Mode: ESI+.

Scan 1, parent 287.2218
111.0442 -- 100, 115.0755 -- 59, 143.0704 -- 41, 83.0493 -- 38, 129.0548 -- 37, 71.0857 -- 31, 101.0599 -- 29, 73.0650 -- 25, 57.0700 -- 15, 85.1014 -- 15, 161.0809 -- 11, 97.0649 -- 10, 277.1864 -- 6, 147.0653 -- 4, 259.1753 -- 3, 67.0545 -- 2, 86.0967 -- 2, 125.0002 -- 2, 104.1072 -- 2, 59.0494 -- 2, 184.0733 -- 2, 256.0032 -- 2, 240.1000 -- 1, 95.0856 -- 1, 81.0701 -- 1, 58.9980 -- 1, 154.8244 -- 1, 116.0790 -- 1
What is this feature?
Likely formula C16H30O4 ([M+H]+, ion C16H31O4+). RT = 30.6 min.
Possible structures for C16H30O4 [M+H]+ (probability): 33% 1-O-methyl 6-O-nonyl hexanedioate, CCCCCCCCCOC(=O)CCCCC(=O)OC; 18% 7-nonoxy-7-oxoheptanoic acid, CCCCCCCCCOC(=O)CCCCCC(=O)O; 49% something else
Peaks: 161.0809 C7H13O4+; 147.0653 C6H11O4+; 143.0704 C7H11O3+; 129.0548 C6H9O3+; 115.0755 C6H11O2+; 111.0442 C6H7O2+; 101.0599 C5H9O2+; 97.0649 C6H9O+; 85.1014 C6H13+; 83.0493 C5H7O+; 73.0650 C4H9O+; 71.0857 C5H11+; 57.0700 C4H9+

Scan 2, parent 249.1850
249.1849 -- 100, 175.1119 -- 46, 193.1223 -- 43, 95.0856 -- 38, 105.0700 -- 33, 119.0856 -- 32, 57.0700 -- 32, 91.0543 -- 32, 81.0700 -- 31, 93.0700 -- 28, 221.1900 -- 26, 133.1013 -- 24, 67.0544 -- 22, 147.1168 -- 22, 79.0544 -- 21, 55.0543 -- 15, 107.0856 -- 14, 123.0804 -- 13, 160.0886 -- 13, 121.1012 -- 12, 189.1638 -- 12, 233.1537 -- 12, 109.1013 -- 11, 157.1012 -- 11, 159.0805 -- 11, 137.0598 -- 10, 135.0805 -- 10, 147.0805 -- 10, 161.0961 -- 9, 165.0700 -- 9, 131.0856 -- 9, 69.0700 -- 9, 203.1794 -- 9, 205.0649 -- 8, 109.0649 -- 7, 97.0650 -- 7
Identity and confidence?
Ion formula C16H25O2+; adduct and structure open. RT = 30.0 min.
Peaks: 249.1849 C16H25O2+ (precursor); 233.1537 C15H21O2+ (loss of CH4); 221.1900 C15H25O+ (loss of CO); 203.1794 C15H23+ (loss of CH2O2); 193.1223 C12H17O2+ (loss of C4H8); 189.1638 C14H21+ (loss of C2H4O2); 175.1119 C12H15O+ (loss of C4H10O); 161.0961 C11H13O+ (loss of C5H12O); 160.0886 C11H12O+•; 147.1168 C11H15+; 147.0805 C10H11O+; 137.0598 C8H9O2+; 135.0805 C9H11O+; 133.1013 C10H13+; 131.0856 C10H11+; 123.0804 C8H11O+; 121.1012 C9H13+; 119.0856 C9H11+; 109.1013 C8H13+; 109.0649 C7H9O+; 107.0856 C8H11+; 105.0700 C8H9+; 97.0650 C6H9O+; 95.0856 C7H11+; 93.0700 C7H9+; 91.0543 C7H7+; 81.0700 C6H9+; 79.0544 C6H7+; 69.0700 C5H9+; 67.0544 C5H7+; 57.0700 C4H9+; 55.0543 C4H7+

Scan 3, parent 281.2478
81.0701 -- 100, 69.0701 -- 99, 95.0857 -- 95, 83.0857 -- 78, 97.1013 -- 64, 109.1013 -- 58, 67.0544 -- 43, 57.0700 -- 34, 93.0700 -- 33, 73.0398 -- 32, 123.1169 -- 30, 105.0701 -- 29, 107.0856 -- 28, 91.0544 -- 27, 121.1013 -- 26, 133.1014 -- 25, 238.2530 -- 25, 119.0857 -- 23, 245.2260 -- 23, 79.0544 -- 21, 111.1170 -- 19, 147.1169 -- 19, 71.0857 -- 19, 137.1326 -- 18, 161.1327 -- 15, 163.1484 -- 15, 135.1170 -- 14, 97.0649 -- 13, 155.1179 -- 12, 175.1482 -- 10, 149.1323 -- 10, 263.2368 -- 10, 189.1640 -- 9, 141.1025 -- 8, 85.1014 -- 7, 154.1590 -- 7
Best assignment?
Ion formula C18H33O2+; adduct and structure open. RT = 30.4 min.
Peaks: 263.2368 C18H31O+ (loss of H2O); 245.2260 C18H29+ (loss of 2 H2O); 163.1484 C12H19+; 149.1323 C11H17+; 147.1169 C11H15+; 137.1326 C10H17+; 135.1170 C10H15+; 133.1014 C10H13+; 123.1169 C9H15+; 121.1013 C9H13+; 119.0857 C9H11+; 111.1170 C8H15+; 109.1013 C8H13+; 107.0856 C8H11+; 105.0701 C8H9+; 97.1013 C7H13+; 97.0649 C6H9O+; 95.0857 C7H11+; 93.0700 C7H9+; 91.0544 C7H7+; 85.1014 C6H13+; 83.0857 C6H11+; 81.0701 C6H9+; 79.0544 C6H7+; 71.0857 C5H11+; 69.0701 C5H9+; 67.0544 C5H7+; 57.0700 C4H9+

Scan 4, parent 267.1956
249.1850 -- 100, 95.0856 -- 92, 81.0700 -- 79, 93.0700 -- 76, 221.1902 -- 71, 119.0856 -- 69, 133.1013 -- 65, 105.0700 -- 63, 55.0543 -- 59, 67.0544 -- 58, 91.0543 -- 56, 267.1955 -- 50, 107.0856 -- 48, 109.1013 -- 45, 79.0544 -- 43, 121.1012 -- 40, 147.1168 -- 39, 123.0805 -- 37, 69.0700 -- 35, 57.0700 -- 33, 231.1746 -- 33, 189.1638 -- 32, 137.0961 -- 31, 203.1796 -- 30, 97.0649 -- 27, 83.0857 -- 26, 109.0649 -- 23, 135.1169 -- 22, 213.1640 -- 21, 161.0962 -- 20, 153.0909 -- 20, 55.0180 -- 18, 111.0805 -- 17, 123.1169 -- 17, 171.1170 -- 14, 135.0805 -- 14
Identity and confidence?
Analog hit: FA 18:2;O3 | [M+H-2H2O]+ | delta -26.0157 | -C2H2. Ion formula C16H27O3+. Treat the relationship as a lead only. RT = 30.0 min.
Peaks: 267.1955 C16H27O3+ (precursor); 249.1850 C16H25O2+ (loss of H2O); 231.1746 C16H23O+ (loss of 2 H2O); 221.1902 C15H25O+ (loss of CH2O2); 213.1640 C16H21+ (loss of 3 H2O); 203.1796 C15H23+ (loss of CH2O2 + H2O); 171.1170 C13H15+ (loss of C3H12O3); 147.1168 C11H15+; 137.0961 C9H13O+; 135.1169 C10H15+; 135.0805 C9H11O+; 133.1013 C10H13+; 123.1169 C9H15+; 123.0805 C8H11O+; 121.1012 C9H13+; 119.0856 C9H11+; 111.0805 C7H11O+; 109.1013 C8H13+; 109.0649 C7H9O+; 107.0856 C8H11+; 105.0700 C8H9+; 97.0649 C6H9O+; 95.0856 C7H11+; 93.0700 C7H9+; 91.0543 C7H7+; 83.0857 C6H11+; 81.0700 C6H9+; 79.0544 C6H7+; 69.0700 C5H9+; 67.0544 C5H7+; 57.0700 C4H9+; 55.0543 C4H7+; 55.0180 C3H3O+

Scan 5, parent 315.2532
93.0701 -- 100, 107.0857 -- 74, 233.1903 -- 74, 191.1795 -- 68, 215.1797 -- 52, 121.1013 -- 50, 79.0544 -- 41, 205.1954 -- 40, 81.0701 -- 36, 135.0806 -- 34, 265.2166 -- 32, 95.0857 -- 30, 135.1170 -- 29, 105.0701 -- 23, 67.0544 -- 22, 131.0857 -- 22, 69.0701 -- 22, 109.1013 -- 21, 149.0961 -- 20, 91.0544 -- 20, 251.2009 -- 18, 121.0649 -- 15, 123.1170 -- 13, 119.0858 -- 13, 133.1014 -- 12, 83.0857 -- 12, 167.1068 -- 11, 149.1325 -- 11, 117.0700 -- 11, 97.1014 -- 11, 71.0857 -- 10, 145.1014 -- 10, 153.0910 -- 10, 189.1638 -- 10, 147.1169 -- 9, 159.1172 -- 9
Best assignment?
Likely formula C18H34O4 ([M+H]+, ion C18H35O4+). RT = 30.2 min.
Peaks: 265.2166 C17H29O2+ (loss of CH6O2); 251.2009 C16H27O2+ (loss of C2H8O2); 233.1903 C16H25O+ (loss of C2H10O3); 215.1797 C16H23+; 205.1954 C15H25+; 167.1068 C10H15O2+; 159.1172 C12H15+; 153.0910 C9H13O2+; 149.1325 C11H17+; 149.0961 C10H13O+; 147.1169 C11H15+; 145.1014 C11H13+; 135.1170 C10H15+; 135.0806 C9H11O+; 133.1014 C10H13+; 131.0857 C10H11+; 123.1170 C9H15+; 121.1013 C9H13+; 121.0649 C8H9O+; 119.0858 C9H11+; 117.0700 C9H9+; 109.1013 C8H13+; 107.0857 C8H11+; 105.0701 C8H9+; 97.1014 C7H13+; 95.0857 C7H11+; 93.0701 C7H9+; 91.0544 C7H7+; 83.0857 C6H11+; 81.0701 C6H9+; 79.0544 C6H7+; 71.0857 C5H11+; 69.0701 C5H9+; 67.0544 C5H7+

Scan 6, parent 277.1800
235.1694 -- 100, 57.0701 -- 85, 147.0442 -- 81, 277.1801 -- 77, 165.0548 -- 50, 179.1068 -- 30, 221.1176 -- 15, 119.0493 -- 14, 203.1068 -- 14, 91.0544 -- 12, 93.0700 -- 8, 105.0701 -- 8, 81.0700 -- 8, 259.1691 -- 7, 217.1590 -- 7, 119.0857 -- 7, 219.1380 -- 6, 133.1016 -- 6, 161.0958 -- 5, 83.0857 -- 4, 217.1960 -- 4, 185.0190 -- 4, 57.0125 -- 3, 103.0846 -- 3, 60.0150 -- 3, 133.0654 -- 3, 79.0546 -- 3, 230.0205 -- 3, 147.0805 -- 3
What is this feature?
Ion formula C17H25O3+; adduct and structure open. RT = 29.9 min.
Peaks: 277.1801 C17H25O3+ (precursor); 259.1691 C17H23O2+ (loss of H2O); 235.1694 C15H23O2+ (loss of C2H2O); 221.1176 C13H17O3+ (loss of C4H8); 219.1380 C14H19O2+ (loss of C3H6O); 217.1590 C15H21O+ (loss of C2H4O2); 203.1068 C13H15O2+ (loss of C4H10O); 179.1068 C11H15O2+ (loss of C6H10O); 165.0548 C9H9O3+; 161.0958 C11H13O+; 147.0442 C9H7O2+; 133.1016 C10H13+; 119.0857 C9H11+; 119.0493 C8H7O+; 105.0701 C8H9+; 93.0700 C7H9+; 91.0544 C7H7+; 83.0857 C6H11+; 81.0700 C6H9+; 57.0701 C4H9+

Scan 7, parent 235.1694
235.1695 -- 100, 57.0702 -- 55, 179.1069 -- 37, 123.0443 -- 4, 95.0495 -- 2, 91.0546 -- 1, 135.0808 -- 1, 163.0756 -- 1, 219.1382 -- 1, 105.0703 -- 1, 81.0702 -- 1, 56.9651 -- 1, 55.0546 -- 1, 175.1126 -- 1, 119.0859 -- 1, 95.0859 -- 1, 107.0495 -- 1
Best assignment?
Ion formula C15H23O2+; adduct and structure open. Possibly an in-source product of scan 6. RT = 29.9 min.
Peaks: 235.1695 C15H23O2+ (precursor); 179.1069 C11H15O2+ (loss of C4H8); 123.0443 C7H7O2+; 57.0702 C4H9+

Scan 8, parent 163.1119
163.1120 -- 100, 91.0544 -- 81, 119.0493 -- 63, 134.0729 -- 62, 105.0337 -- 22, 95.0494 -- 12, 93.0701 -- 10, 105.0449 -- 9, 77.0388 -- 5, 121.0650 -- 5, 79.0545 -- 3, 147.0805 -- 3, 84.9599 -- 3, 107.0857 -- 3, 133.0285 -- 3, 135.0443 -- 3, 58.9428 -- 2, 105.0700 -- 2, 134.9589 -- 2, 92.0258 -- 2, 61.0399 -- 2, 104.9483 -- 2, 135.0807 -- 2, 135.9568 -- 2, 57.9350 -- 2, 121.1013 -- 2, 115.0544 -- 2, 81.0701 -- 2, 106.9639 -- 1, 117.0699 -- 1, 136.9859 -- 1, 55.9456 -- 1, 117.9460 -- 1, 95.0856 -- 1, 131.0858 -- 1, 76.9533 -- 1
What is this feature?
Ion formula C11H15O+; adduct and structure open. RT = 30.0 min.
Possible structures for C11H14O [M+H]+ (probability): 29% 1-(4-propylphenyl)ethanone, CCCc1ccc(C(C)=O)cc1; 71% something else
Peaks: 163.1120 C11H15O+ (precursor); 134.0729 C9H10O+•; 121.0650 C8H9O+ (loss of C3H6); 119.0493 C8H7O+ (loss of C3H8); 105.0337 C7H5O+ (loss of C4H10); 95.0494 C6H7O+ (loss of C5H8); 93.0701 C7H9+ (loss of C4H6O); 91.0544 C7H7+ (loss of C4H8O); 79.0545 C6H7+ (loss of C5H8O); 77.0388 C6H5+ (loss of C5H10O)

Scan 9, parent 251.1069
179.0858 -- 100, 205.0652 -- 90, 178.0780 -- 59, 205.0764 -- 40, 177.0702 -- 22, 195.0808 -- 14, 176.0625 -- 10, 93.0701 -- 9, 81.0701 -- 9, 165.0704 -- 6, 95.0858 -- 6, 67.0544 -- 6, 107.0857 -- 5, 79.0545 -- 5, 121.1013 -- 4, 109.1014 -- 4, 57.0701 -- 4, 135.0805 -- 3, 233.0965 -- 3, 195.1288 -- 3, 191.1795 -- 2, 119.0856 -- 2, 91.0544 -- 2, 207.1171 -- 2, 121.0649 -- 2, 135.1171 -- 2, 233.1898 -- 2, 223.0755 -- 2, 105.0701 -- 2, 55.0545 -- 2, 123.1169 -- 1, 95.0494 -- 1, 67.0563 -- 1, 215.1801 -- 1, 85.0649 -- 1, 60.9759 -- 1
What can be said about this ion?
Likely formula C17H14O2 ([M+H]+, ion C17H15O2+). RT = 29.9 min.
Peaks: 205.0652 C15H9O+ (loss of C2H6O); 195.0808 C14H11O+ (loss of C3H4O); 179.0858 C14H11+ (loss of C3H4O2); 178.0780 C14H10+•; 177.0702 C14H9+ (loss of C3H6O2); 176.0625 C14H8+•; 165.0704 C13H9+ (loss of C4H6O2); 93.0701 C7H9+; 81.0701 C6H9+; 79.0545 C6H7+; 67.0544 C5H7+

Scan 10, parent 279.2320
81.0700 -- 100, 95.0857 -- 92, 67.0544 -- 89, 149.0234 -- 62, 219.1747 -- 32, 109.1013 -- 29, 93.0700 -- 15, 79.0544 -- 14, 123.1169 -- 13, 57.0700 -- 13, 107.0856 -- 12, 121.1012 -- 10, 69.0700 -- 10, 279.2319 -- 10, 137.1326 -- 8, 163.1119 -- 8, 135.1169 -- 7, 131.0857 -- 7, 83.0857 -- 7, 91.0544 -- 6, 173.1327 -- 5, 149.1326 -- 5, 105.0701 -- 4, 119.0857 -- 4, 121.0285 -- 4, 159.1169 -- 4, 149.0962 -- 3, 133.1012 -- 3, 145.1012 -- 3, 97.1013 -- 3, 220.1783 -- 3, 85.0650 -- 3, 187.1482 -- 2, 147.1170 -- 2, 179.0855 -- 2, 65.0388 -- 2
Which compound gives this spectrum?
Ion formula C18H31O2+; adduct and structure open. RT = 30.2 min.
Peaks: 279.2319 C18H31O2+ (precursor); 219.1747 C15H23O+ (loss of C3H8O); 163.1119 C11H15O+; 149.1326 C11H17+; 137.1326 C10H17+; 135.1169 C10H15+; 131.0857 C10H11+; 123.1169 C9H15+; 121.1012 C9H13+; 119.0857 C9H11+; 109.1013 C8H13+; 107.0856 C8H11+; 105.0701 C8H9+; 95.0857 C7H11+; 93.0700 C7H9+; 91.0544 C7H7+; 83.0857 C6H11+; 81.0700 C6H9+; 79.0544 C6H7+; 69.0700 C5H9+; 67.0544 C5H7+; 57.0700 C4H9+

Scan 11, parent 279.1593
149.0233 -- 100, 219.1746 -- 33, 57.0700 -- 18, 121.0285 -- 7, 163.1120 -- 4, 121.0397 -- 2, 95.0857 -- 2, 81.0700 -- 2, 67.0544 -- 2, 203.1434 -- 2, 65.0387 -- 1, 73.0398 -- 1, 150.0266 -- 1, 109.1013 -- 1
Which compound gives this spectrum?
Tentative: Dibutyl phthalate (C16H22O4, [M+H]+), CCCCOC(=O)c1ccccc1C(=O)OCCCC, or a close isomer. Alternative with the same formula: O=C1CCC2(CC1)OOC1(O2)C2CC3CC(C2)CC1C3. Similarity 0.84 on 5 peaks. RT = 30.1 min.
Peaks: 149.0233 C8H5O3+; 121.0285 C7H5O2+; 65.0387 C5H5+; 57.0700 C4H9+

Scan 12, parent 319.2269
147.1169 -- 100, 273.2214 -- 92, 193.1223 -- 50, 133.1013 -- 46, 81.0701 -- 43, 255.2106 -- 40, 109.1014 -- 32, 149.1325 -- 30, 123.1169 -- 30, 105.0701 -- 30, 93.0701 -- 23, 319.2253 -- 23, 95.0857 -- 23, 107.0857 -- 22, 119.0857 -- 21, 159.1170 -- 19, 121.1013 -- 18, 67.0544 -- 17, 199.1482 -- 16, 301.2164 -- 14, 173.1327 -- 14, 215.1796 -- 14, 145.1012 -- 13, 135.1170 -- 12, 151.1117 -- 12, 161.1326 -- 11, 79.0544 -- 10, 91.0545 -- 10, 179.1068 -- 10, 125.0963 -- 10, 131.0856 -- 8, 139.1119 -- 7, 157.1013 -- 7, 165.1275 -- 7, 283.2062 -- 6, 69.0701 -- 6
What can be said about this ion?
Likely formula C20H30O3 ([M+H]+, ion C20H31O3+). RT = 29.7 min.
Possible structures (probability): 23% Isosteviol, CC12CCC3C(CCC4C(C)(C(=O)O)CCCC34C)(CC1=O)C2 as [M+H]+; 15% Steviol, C=C1CC23CCC4C(C)(C(=O)O)CCCC4(C)C2CCC1(O)C3 as [M+H]+; 4% C=C1CCC2C(C)(C(=O)O)CCCC2(C)C1CCC(=CCO)CO as [M+H-H2O]+; 58% something else
Peaks: 319.2253 C20H31O3+ (precursor); 301.2164 C20H29O2+ (loss of H2O); 283.2062 C20H27O+ (loss of 2 H2O); 273.2214 C19H29O+ (loss of CH2O2); 255.2106 C19H27+ (loss of CH2O2 + H2O); 215.1796 C16H23+; 199.1482 C15H19+; 193.1223 C12H17O2+; 179.1068 C11H15O2+; 173.1327 C13H17+; 165.1275 C11H17O+; 161.1326 C12H17+; 159.1170 C12H15+; 157.1013 C12H13+; 151.1117 C10H15O+; 149.1325 C11H17+; 147.1169 C11H15+; 145.1012 C11H13+; 139.1119 C9H15O+; 135.1170 C10H15+; 133.1013 C10H13+; 131.0856 C10H11+; 125.0963 C8H13O+; 123.1169 C9H15+; 121.1013 C9H13+; 119.0857 C9H11+; 109.1014 C8H13+; 107.0857 C8H11+; 105.0701 C8H9+; 95.0857 C7H11+; 93.0701 C7H9+; 91.0545 C7H7+; 81.0701 C6H9+; 79.0544 C6H7+; 69.0701 C5H9+; 67.0544 C5H7+

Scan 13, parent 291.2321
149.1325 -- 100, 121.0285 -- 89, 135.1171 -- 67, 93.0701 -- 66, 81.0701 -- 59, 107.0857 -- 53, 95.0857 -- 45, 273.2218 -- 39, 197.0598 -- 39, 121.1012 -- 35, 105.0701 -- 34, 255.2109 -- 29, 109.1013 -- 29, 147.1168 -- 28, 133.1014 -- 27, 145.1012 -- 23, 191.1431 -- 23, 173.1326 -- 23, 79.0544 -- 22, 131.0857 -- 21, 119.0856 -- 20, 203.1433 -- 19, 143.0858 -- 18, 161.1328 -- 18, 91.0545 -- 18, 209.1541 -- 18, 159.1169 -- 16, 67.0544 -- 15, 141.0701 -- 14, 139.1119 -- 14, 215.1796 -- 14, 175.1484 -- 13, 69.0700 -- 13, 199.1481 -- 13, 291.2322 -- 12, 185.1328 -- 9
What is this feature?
Likely formula C19H30O2 ([M+H]+, ion C19H31O2+). RT = 29.7 min.
Possible structures for C19H30O2 [M+H]+ (probability): 11% androst-5-en-3beta,17beta-diol, CC12CCC(O)CC1=CCC1C2CCC2(C)C(O)CCC12; 89% something else
Peaks: 291.2322 C19H31O2+ (precursor); 273.2218 C19H29O+ (loss of H2O); 255.2109 C19H27+ (loss of 2 H2O); 215.1796 C16H23+ (loss of C3H8O2); 209.1541 C13H21O2+ (loss of C6H10); 203.1433 C14H19O+ (loss of C5H12O); 191.1431 C13H19O+; 175.1484 C13H19+; 173.1326 C13H17+; 161.1328 C12H17+; 159.1169 C12H15+; 149.1325 C11H17+; 147.1168 C11H15+; 145.1012 C11H13+; 143.0858 C11H11+; 141.0701 C11H9+; 139.1119 C9H15O+; 135.1171 C10H15+; 133.1014 C10H13+; 131.0857 C10H11+; 121.1012 C9H13+; 121.0285 C7H5O2+; 119.0856 C9H11+; 109.1013 C8H13+; 107.0857 C8H11+; 105.0701 C8H9+; 95.0857 C7H11+; 93.0701 C7H9+; 91.0545 C7H7+; 81.0701 C6H9+; 79.0544 C6H7+; 69.0700 C5H9+; 67.0544 C5H7+

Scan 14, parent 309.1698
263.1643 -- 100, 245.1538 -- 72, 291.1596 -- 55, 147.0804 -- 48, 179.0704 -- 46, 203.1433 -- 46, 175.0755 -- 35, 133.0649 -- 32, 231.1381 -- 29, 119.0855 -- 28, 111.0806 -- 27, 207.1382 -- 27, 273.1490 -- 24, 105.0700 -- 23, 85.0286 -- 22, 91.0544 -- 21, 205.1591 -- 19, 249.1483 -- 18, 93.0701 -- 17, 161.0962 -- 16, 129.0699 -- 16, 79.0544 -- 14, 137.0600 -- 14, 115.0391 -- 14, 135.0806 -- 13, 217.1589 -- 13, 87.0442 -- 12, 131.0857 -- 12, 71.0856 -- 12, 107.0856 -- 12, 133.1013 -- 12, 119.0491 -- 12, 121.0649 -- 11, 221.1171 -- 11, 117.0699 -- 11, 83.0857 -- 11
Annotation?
Ion formula C17H25O5+; adduct and structure open. RT = 29.8 min.
Peaks: 291.1596 C17H23O4+ (loss of H2O); 273.1490 C17H21O3+ (loss of 2 H2O); 263.1643 C16H23O3+ (loss of CH2O2); 249.1483 C15H21O3+ (loss of C2H4O2); 245.1538 C16H21O2+ (loss of CH2O2 + H2O); 231.1381 C15H19O2+ (loss of C2H6O3); 221.1171 C13H17O3+ (loss of C4H8O2); 217.1589 C15H21O+ (loss of C2H4O4); 207.1382 C13H19O2+; 205.1591 C14H21O+; 203.1433 C14H19O+; 179.0704 C10H11O3+; 175.0755 C11H11O2+; 161.0962 C11H13O+; 147.0804 C10H11O+; 137.0600 C8H9O2+; 135.0806 C9H11O+; 133.1013 C10H13+; 133.0649 C9H9O+; 131.0857 C10H11+; 129.0699 C10H9+; 121.0649 C8H9O+; 119.0855 C9H11+; 119.0491 C8H7O+; 117.0699 C9H9+; 115.0391 C5H7O3+; 111.0806 C7H11O+; 107.0856 C8H11+; 105.0700 C8H9+; 93.0701 C7H9+; 91.0544 C7H7+; 87.0442 C4H7O2+; 85.0286 C4H5O2+; 83.0857 C6H11+; 79.0544 C6H7+; 71.0856 C5H11+

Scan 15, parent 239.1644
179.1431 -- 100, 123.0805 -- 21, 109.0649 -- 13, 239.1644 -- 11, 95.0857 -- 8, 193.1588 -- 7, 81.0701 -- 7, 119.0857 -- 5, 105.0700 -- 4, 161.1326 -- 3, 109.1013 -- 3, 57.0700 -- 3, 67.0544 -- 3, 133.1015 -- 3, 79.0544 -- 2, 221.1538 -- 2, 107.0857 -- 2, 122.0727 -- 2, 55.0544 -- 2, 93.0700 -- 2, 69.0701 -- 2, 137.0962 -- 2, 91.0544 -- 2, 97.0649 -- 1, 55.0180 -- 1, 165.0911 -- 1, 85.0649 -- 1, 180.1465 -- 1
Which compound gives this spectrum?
Likely formula C14H22O3 ([M+H]+, ion C14H23O3+). RT = 30.2 min.
Possible structures for C14H22O3 [M+H]+ (probability): 30% 3,4-Dimethyl-5-pentyl-2-furanpropanoic acid, CCCCCc1oc(CCC(=O)O)c(C)c1C; 4% 2-(4-ethyl-2-oxo-3-pentylcyclopent-3-en-1-yl)acetic acid, CCCCCC1=C(CC)CC(CC(=O)O)C1=O; 66% something else
Peaks: 239.1644 C14H23O3+ (precursor); 193.1588 C13H21O+ (loss of CH2O2); 179.1431 C12H19O+ (loss of C2H4O2); 123.0805 C8H11O+; 119.0857 C9H11+; 109.0649 C7H9O+; 95.0857 C7H11+; 81.0701 C6H9+

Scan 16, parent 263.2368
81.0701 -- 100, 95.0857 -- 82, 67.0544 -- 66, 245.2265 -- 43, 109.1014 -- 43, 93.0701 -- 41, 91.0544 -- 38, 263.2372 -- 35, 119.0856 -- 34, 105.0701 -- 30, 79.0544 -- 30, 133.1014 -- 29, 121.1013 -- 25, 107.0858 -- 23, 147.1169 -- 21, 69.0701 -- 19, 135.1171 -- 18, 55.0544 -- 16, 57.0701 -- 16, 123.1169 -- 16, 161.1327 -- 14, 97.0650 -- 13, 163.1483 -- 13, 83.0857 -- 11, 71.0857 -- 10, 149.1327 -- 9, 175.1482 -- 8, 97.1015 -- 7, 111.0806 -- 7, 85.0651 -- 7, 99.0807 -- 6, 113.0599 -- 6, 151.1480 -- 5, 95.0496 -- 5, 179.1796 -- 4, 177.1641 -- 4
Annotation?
Ion formula C18H31O+; adduct and structure open. RT = 30.7 min.
Peaks: 263.2372 C18H31O+ (precursor); 245.2265 C18H29+ (loss of H2O); 179.1796 C13H23+ (loss of C5H8O); 177.1641 C13H21+ (loss of C5H10O); 175.1482 C13H19+ (loss of C5H12O); 163.1483 C12H19+; 161.1327 C12H17+; 151.1480 C11H19+; 149.1327 C11H17+; 147.1169 C11H15+; 135.1171 C10H15+; 133.1014 C10H13+; 123.1169 C9H15+; 121.1013 C9H13+; 119.0856 C9H11+; 111.0806 C7H11O+; 109.1014 C8H13+; 107.0858 C8H11+; 105.0701 C8H9+; 99.0807 C6H11O+; 97.1015 C7H13+; 97.0650 C6H9O+; 95.0857 C7H11+; 95.0496 C6H7O+; 93.0701 C7H9+; 91.0544 C7H7+; 85.0651 C5H9O+; 83.0857 C6H11+; 81.0701 C6H9+; 79.0544 C6H7+; 71.0857 C5H11+; 69.0701 C5H9+; 67.0544 C5H7+; 57.0701 C4H9+; 55.0544 C4H7+

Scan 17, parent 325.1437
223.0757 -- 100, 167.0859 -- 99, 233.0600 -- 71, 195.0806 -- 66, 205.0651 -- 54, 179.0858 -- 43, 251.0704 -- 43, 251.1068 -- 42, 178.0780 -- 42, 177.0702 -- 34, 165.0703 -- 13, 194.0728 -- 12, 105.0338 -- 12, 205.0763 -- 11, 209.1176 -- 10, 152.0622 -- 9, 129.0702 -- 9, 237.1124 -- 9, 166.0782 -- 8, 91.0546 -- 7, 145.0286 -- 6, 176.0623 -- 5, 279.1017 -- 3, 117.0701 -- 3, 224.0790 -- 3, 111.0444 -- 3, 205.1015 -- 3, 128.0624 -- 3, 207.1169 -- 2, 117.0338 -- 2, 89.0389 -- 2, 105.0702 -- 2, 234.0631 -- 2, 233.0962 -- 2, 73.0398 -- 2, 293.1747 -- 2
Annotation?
Ion formula C20H21O4+; adduct and structure open. RT = 29.7 min.
Peaks: 251.1068 C17H15O2+ (loss of C3H6O2); 251.0704 C16H11O3+ (loss of C4H10O); 237.1124 C13H17O4+ (loss of C7H4); 223.0757 C15H11O2+; 209.1176 C12H17O3+; 205.0651 C15H9O+; 195.0806 C14H11O+; 194.0728 C14H10O+•; 179.0858 C14H11+; 178.0780 C14H10+•; 177.0702 C14H9+; 167.0859 C13H11+; 165.0703 C13H9+; 145.0286 C9H5O2+; 129.0702 C10H9+; 105.0338 C7H5O+; 91.0546 C7H7+

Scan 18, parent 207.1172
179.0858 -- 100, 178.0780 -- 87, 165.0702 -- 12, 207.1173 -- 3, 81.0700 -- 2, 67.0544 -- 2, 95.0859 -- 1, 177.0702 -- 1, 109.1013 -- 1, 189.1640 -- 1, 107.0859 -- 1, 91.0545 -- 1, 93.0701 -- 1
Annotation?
Ion formula C16H15+; adduct and structure open. RT = 29.9 min.
Peaks: 207.1173 C16H15+ (precursor); 179.0858 C14H11+ (loss of C2H4); 178.0780 C14H10+•; 165.0702 C13H9+ (loss of C3H6)

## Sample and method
Sample origin: Mus musculus
Mass spectrometer: Orbitrap ID-X
Preparation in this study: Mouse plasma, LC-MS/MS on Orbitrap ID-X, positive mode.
Time: 1 h
Treatment: Bothrops atrox venom
Method: positive mode, Orbitrap ID-X
Material: plasma
Data set: Snake Metabolomics bothrops Daboia
Accession: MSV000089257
